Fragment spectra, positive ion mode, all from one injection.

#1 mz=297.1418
297.142 999 precursor
169.058 170 C5H10N2NaO3+ (C7H12O2 lost)
279.131 157 C12H20N2NaO4+ (H2O lost)
152.032 126 C5H7NNaO3+ (C7H15NO2 lost)
151.048 105 C5H8N2NaO2+ (C7H14O3 lost)
280.120 102
123.053 69 C4H8N2NaO+ (C8H14O4 lost)
211.069 42
252.120 34 C11H19NNaO4+ (CH3NO lost)
262.105 34
194.042 29
120.081 27
121.084 24
195.041 21
167.090 20
169.086 17
166.086 15
280.151 12
84.045 11
170.062 11
281.123 10
124.037 9 C4H7NNaO2+ (C8H15NO3 lost)
103.039 8
153.036 7
263.112 6
281.146 6
87.045 6
89.061 5
152.053 5
99.045 5
Assignment: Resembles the [M+Na]+ spectrum of a known compound (CCCC(=O)NC(CCC(N)=O)C(=O)O, m/z 239.1002); the precursor differs by +C3H6O. That gives C12H22N2O5 ([M+Na]+). Treat the relationship as a lead only. tR 89 s.

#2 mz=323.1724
306.145 999 C15H20N3O4+ (NH3 lost)
120.081 975 C8H10N+
166.086 677 C9H12NO2+ (C6H11N3O2 lost)
113.071 512 C5H9N2O+
289.118 481
243.112 316 C14H15N2O2+ (CH8N2O2 lost)
115.087 280 C5H11N2O+
307.158 207
260.139 158 C14H18N3O2+ (CH5NO2 lost)
141.068 136
121.085 68
306.113 67
167.092 65
215.119 59 C13H15N2O+ (C2H8N2O3 lost)
283.041 46
305.116 45
121.041 43
244.119 43
275.107 39
146.062 39
279.010 37
290.127 35
110.072 33
305.152 32
207.115 32
85.030 26
261.146 25
86.098 25
140.070 24
95.086 24
114.092 23
116.073 23
93.071 23
219.152 21
131.051 21
139.052 20
Assignment: C15H23N4O4+; most likely C15H22N4O4 as [M+H]+. No structure assigned. tR 68 s.
Structure candidates for C15H22N4O4 [M+H]+, most likely first: NC(=O)NCCCC(N)C(=O)NC(Cc1ccccc1)C(=O)O (in silico), p=21%; none of these, p=79%

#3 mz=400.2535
89.060 999 C4H9O2+
145.086 999 C7H13O3+
133.086 752 C6H13O3+
383.228 465 C17H35O9+ (NH3 lost)
101.060 447 C5H9O2+
189.112 286 C9H17O4+
177.112 209 C8H17O4+
99.044 198 C5H7O2+
384.232 151
400.249 137
86.097 121
383.153 107
330.109 105
87.045 92
146.091 91
167.071 85 C9H11O3+
315.086 71
368.219 67
134.091 63
123.118 54
143.095 52
267.159 52 C15H23O4+ (C2H15NO5 lost)
109.066 49
217.089 49
90.064 47
123.082 47
385.249 47
110.073 45
277.196 42
97.066 40
123.046 37
83.050 37
81.071 37
202.111 35
165.093 35
116.072 35
Assignment: C17H38NO9+; most likely C17H34O9 as [M+NH4]+. No structure assigned. tR 135 s.
Structure candidates for C17H34O9 [M+NH4]+, most likely first: CCOC(=O)CCOCCOCCOCCOCCOCCOCCO, p=24%; OCCOCCOCCOCCOCCOCCOCC1COCCO1 (in silico), p=5%; none of these, p=71%

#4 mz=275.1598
111.081 999 C7H11O+ (C5H12N2O4 lost)
130.050 725 C5H8NO3+ (C7H15NO2 lost)
147.076 531 C5H11N2O3+ (C7H12O2 lost)
129.066 464 C5H9N2O2+ (C7H14O3 lost)
257.149 331 C12H21N2O4+ (H2O lost)
84.045 239 C4H6NO+ (C8H17NO4 lost)
101.071 198 C4H9N2O+ (C8H14O4 lost)
128.107 178 C7H14NO+ (C5H9NO4 lost)
83.086 114 C6H11+ (C6H12N2O5 lost)
112.084 93
83.061 87 C4H7N2+ (C8H16O5 lost)
240.122 77 C12H18NO4+ (H2O + NH3 lost)
258.152 62
239.139 58 C12H19N2O3+ (2 H2O lost)
131.053 47
148.080 35
173.055 26
211.144 22
Assignment: C12H23N2O5+; most likely C12H22N2O5 as [M+H]+. No structure assigned. tR 90 s.
Structure candidates for C12H22N2O5 [M+H]+, most likely first: N(2)-(3-hydroxy-3-methylhexanoyl)-glutamine, CCCC(C)(O)CC(=O)NC(CCC(N)=O)C(=O)O, p=30%; 5-amino-2-(3-hydroxyheptanoylamino)-5-oxopentanoic acid, CCCCC(O)CC(=O)NC(CCC(N)=O)C(=O)O (in silico), p=3%; none of these, p=67%

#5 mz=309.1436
309.144 999 precursor
139.050 233 C6H7N2O2+ (C9H14O3 lost)
291.134 101 C15H19N2O4+ (H2O lost)
99.081 100 C6H11O+
121.040 30 C6H5N2O+ (C9H16O4 lost)
99.044 21 C5H7O2+
125.096 21 C8H13O+ (C7H8N2O4 lost)
292.137 20
107.086 18 C8H11+
109.065 17 C7H9O+
140.054 16
123.081 15 C8H11O+ (C7H10N2O4 lost)
265.155 14 C14H21N2O3+ (CO2 lost)
273.123 14
127.112 13 C8H15O+ (C7H6N2O4 lost)
153.091 12 C9H13O2+ (C6H8N2O3 lost)
95.086 12 C7H11+
81.070 12 C6H9+
135.080 11 C9H11O+ (C6H10N2O4 lost)
95.050 11 C6H7O+
205.122 10 C13H17O2+ (C2H4N2O3 lost)
165.091 10 C10H13O2+ (C5H8N2O3 lost)
133.101 10 C10H13+ (C5H8N2O5 lost)
97.065 9
119.086 9
291.195 9
163.112 9
93.070 9
109.102 9
125.060 9
89.060 9
181.122 9
149.096 9
137.096 8
223.133 8
127.076 8
Assignment: Best formula C15H20N2O5 as [M+H]+; not identified further. tR 159 s.

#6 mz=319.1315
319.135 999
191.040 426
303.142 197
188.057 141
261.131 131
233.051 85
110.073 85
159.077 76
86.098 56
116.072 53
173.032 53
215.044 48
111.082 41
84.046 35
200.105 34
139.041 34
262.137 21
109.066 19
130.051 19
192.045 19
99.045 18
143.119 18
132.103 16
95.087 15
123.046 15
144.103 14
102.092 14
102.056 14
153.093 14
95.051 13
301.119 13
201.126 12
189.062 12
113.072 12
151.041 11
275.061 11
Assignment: No confident match or formula. tR 85 s.

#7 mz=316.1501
106.050 999 C3H8NO3+
183.113 873 C9H15N2O2+ (C4H7NO4 lost)
86.097 234 C5H12N+
203.103 201 C8H15N2O4+ (C5H7NO2 lost)
84.046 150
201.123 136 C9H17N2O3+ (C4H5NO3 lost)
88.040 111 C3H6NO2+
116.071 106 C5H10NO2+
184.117 102
211.108 89 C10H15N2O3+ (C3H7NO3 lost)
298.144 68
138.093 65
143.120 55
149.060 52 C9H9O2+ (C4H13N3O4 lost)
155.120 50
84.082 48
200.107 47
107.055 44
197.131 43
185.168 42
150.065 38
316.150 35 precursor
75.057 33
130.052 32
118.088 32
129.104 31
173.131 31
102.056 30
140.071 29
229.122 29
298.174 28
211.148 27
186.090 27
130.088 27
148.062 26
171.114 24
Assignment: Composition C13H22N3O6+; not identified further. tR 38 s.

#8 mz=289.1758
130.050 999 C5H8NO3+ (C8H17NO2 lost)
139.039 368 C7H7O3+ (C6H18N2O2 lost)
135.044 320 C8H7O2+ (C5H18N2O3 lost)
289.175 312 precursor
125.096 281 C8H13O+ (C5H12N2O4 lost)
84.045 264 C4H6NO+
147.076 262 C5H11N2O3+ (C8H14O2 lost)
123.044 230 C7H7O2+ (C6H18N2O3 lost)
129.066 224 C5H9N2O2+ (C8H16O3 lost)
85.040 182 C3H5N2O+
202.107 160 C9H16NO4+ (C4H9NO lost)
160.133 157 C8H18NO2+ (C5H7NO3 lost)
151.039 144 C8H7O3+ (C5H18N2O2 lost)
102.092 136 C5H12NO+ (C8H13NO4 lost)
123.117 131 C9H15+ (C4H10N2O5 lost)
97.102 126 C7H13+ (C6H12N2O5 lost)
118.086 115 C5H12NO2+ (C8H13NO3 lost)
142.123 113 C8H16NO+ (C5H9NO4 lost)
81.070 112 C6H9+
254.138 112 C13H20NO4+ (H2O + NH3 lost)
97.065 102 C6H9O+ (C7H16N2O4 lost)
273.090 97
127.039 93 C6H7O3+ (C7H18N2O2 lost)
95.086 93 C7H11+ (C6H14N2O5 lost)
111.044 92 C6H7O2+ (C7H18N2O3 lost)
181.050 90
163.039 85
114.092 84 C6H12NO+ (C7H13NO4 lost)
196.133 83 C11H18NO2+ (C2H7NO3 lost)
83.086 81 C6H11+
101.071 81 C4H9N2O+ (C9H16O4 lost)
193.138 79
244.190 71
107.086 67 C8H11+ (C5H14N2O5 lost)
145.049 66 C6H9O4+ (C7H16N2O lost)
131.054 64
Assignment: C13H25N2O5+; most likely C13H24N2O5 as [M+H]+. No structure assigned. Class: Carboxylic acids and derivatives. tR 145 s.
Structure candidates for C13H24N2O5 [M+H]+, most likely first: 5-amino-2-(3-hydroxyoctanoylamino)-5-oxopentanoic acid, CCCCCC(O)CC(=O)NC(CCC(N)=O)C(=O)O (in silico), p=13%; none of these, p=87%

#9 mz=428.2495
89.060 999 C4H9O2+
411.222 948 C18H35O10+ (NH3 lost)
87.045 677 C4H7O2+
133.086 542 C6H13O3+
111.044 480 C6H7O2+
99.045 472 C5H7O2+
86.098 352
155.070 282 C8H11O3+
412.228 248
125.060 167 C7H9O2+
131.071 166 C6H11O3+
83.050 143 C5H7O+
183.152 132
261.138 126
95.051 117
177.115 106 C11H15NO+•
140.070 98
110.073 92
150.079 91
178.065 91 C13H8N+
103.041 90
199.099 89
161.062 88
129.056 87
151.099 87
156.079 86
207.141 86
137.061 79 C8H9O2+
211.147 77
129.104 75
107.072 73
296.164 72
151.082 49
132.103 48
125.097 47
193.088 46
Assignment: C18H38NO10+; most likely C18H34O10 as [M+NH4]+. No structure assigned. tR 120 s.

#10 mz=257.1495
111.081 999 C7H11O+ (C5H10N2O3 lost)
130.050 996 C5H8NO3+ (C7H13NO lost)
147.076 535 C5H11N2O3+ (C7H10O lost)
129.066 435 C5H9N2O2+ (C7H12O2 lost)
84.045 368 C4H6NO+ (C8H15NO3 lost)
101.071 213 C4H9N2O+ (C8H12O3 lost)
128.107 210 C7H14NO+ (C5H7NO3 lost)
83.086 184 C6H11+ (C6H10N2O4 lost)
83.061 124 C4H7N2+ (C8H14O4 lost)
112.084 87
131.053 57
257.149 56 precursor
240.123 37
148.080 36
239.140 24
140.068 22
Assignment: Composition C12H21N2O4+; not identified further. May be an in-source fragment of scan 4. tR 89 s.

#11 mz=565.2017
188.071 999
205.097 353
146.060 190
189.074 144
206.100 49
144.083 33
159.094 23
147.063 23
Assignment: Not annotated. tR 67 s.

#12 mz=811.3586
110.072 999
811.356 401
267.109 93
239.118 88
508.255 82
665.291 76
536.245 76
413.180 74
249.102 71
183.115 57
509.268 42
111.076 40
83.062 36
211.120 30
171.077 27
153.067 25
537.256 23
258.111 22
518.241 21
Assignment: No confident match or formula. tR 47 s.

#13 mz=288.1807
174.076 999 C7H12NO4+ (C7H14O lost)
128.071 700 C6H10NO2+ (C8H16O3 lost)
154.123 367 C9H16NO+ (C5H10O4 lost)
202.107 278 C9H16NO4+ (C5H10O lost)
102.092 204 C5H12NO+ (C9H14O4 lost)
123.117 201 C9H15+ (C5H11NO5 lost)
242.175 201 C13H24NO3+ (CH2O2 lost)
146.081 154 C6H12NO3+ (C8H14O2 lost)
82.066 150 C5H8N+
246.170 146 C12H24NO4+ (C2H2O lost)
193.141 140
127.076 116 C7H11O2+ (C7H15NO3 lost)
288.181 111 precursor
175.080 110
81.070 107 C6H9+
99.046 101
145.050 89 C6H9O4+ (C8H17NO lost)
143.094 89
109.102 77 C8H13+ (C6H13NO5 lost)
135.044 73 C8H7O2+ (C6H19NO3 lost)
98.097 70 C6H12N+ (C8H14O5 lost)
237.116 69
209.154 68 C13H21O2+ (CH5NO3 lost)
228.159 65 C12H22NO3+ (C2H4O2 lost)
130.050 63 C5H8NO3+ (C9H18O2 lost)
243.151 59
123.044 59 C7H7O2+ (C7H19NO3 lost)
137.096 59 C9H13O+ (C5H13NO4 lost)
95.086 57 C7H11+ (C7H15NO5 lost)
84.081 57 C5H10N+
85.065 57 C5H9O+
125.096 57 C8H13O+ (C6H13NO4 lost)
271.168 51
139.039 50 C7H7O3+ (C7H19NO2 lost)
195.102 50 C11H15O3+ (C3H11NO2 lost)
207.138 49 C13H19O2+ (CH7NO3 lost)
Assignment: C14H26NO5+; most likely C14H25NO5 as [M+H]+. No structure assigned. tR 134 s.

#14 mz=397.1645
245.117 999 C15H17O3+ (C8H8O3 lost)
175.039 823 C10H7O3+
397.164 493 precursor
125.096 381 C8H13O+
327.086 371 C18H15O6+ (C5H10 lost)
189.112 342 C9H17O4+
227.127 289 C12H19O4+ (C11H6O2 lost)
123.044 261 C7H7O2+
97.102 253 C7H13+
246.120 198
107.086 146 C8H11+
147.044 145 C9H7O2+
151.039 141 C8H7O3+
163.039 131 C9H7O3+
205.049 117 C11H9O4+ (C12H16O2 lost)
165.054 116 C9H9O3+
81.070 101 C6H9+
177.055 101 C10H9O3+
95.086 96 C7H11+
176.042 96
109.101 95 C8H13+
153.091 90 C9H13O2+
171.102 89 C9H15O3+
245.138 87
93.070 80 C7H9+
328.090 78
99.044 77 C5H7O2+
79.055 76 C6H7+
83.086 76 C6H11+
135.080 71 C9H11O+
189.054 56 C11H9O3+
123.081 54 C8H11O+
209.117 53 C12H17O3+ (C11H8O3 lost)
111.081 52 C7H11O+
137.096 49 C9H13O+
109.065 47 C7H9O+
Assignment: Best ion formula, uncertain: C23H25O6+. tR 237 s.

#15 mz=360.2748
85.029 999 C4H5O2+
360.274 709 precursor
145.050 109 C6H9O4+
86.032 49
103.039 41 C4H7O3+
144.102 40 C7H14NO2+
283.190 38
163.148 35
181.159 29
81.070 29
95.086 28
107.086 28
83.086 26
125.096 25
121.101 23
93.070 22
301.201 22
Assignment: Level 3: CAR 12:0;O | C19H37NO5 | [M+H]+. tR 246 s.

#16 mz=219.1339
132.102 999 C6H14NO2+ (C3H5NO2 lost)
176.118 927
86.097 798 C5H12N+ (C4H7NO4 lost)
173.128 770 C8H17N2O2+ (CH2O2 lost)
95.061 573 C5H7N2+ (C4H12O4 lost)
219.134 247 precursor
90.055 185 C3H8NO2+ (C6H11NO2 lost)
94.066 177 C6H8N+ (C3H11NO4 lost)
175.087 158
82.066 150 C5H8N+ (C4H11NO4 lost)
201.123 104 C9H17N2O3+ (H2O lost)
174.132 92
132.081 87
133.106 78
202.107 77 C9H16NO4+ (NH3 lost)
87.056 70 C3H7N2O+ (C6H12O3 lost)
177.122 66
128.107 64 C7H14NO+ (C2H5NO3 lost)
184.097 52 C9H14NO3+ (H2O + NH3 lost)
158.060 50
87.100 47
116.034 36
159.092 30
83.061 30
85.065 28
110.072 28
144.102 27
149.107 27
124.076 25
96.064 23
130.065 22
105.066 20
Assignment: Composition C9H19N2O4+; not identified further. Class: Carboxylic acids and derivatives. tR 33 s.

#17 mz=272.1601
116.071 999 C5H10NO2+ (C7H12N2O2 lost)
86.097 848 C5H12N+ (C7H10N2O4 lost)
127.087 756 C6H11N2O+ (C6H11NO3 lost)
173.092 635 C7H13N2O3+ (C5H9NO lost)
155.084 464
157.134 378 C8H17N2O+ (C4H5NO3 lost)
272.161 282 precursor
113.071 197 C5H9N2O+ (C7H13NO3 lost)
120.081 177 C8H10N+ (C4H12N2O4 lost)
215.139 156 C10H19N2O3+ (C2H3NO lost)
129.104 156
185.131 154
255.136 142
110.073 128
84.046 127
132.104 125
115.088 118
84.082 99
127.078 98
141.068 93
152.109 93
209.132 90
90.056 86
99.046 81
95.050 74
144.104 69
175.121 54
130.051 46
162.093 44
226.159 44
201.045 43
227.106 43
85.030 42
230.131 40
215.061 39
157.099 39
Assignment: C12H22N3O4+; most likely C12H21N3O4 as [M+H]+. No structure assigned. tR 36 s.

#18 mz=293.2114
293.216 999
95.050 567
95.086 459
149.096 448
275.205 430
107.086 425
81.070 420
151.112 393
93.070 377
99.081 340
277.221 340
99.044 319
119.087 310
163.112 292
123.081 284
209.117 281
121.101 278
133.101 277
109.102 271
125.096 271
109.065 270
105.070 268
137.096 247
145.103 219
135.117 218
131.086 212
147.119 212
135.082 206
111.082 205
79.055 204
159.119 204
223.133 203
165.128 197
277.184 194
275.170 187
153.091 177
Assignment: Not annotated. tR 244 s.

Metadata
Listed for the study as a whole: Homo sapiens, environmental samples
Instrument: Orbitrap (Q-Exactive)
Preparation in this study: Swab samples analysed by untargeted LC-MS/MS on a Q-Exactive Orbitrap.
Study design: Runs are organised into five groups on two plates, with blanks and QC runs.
Material: swab
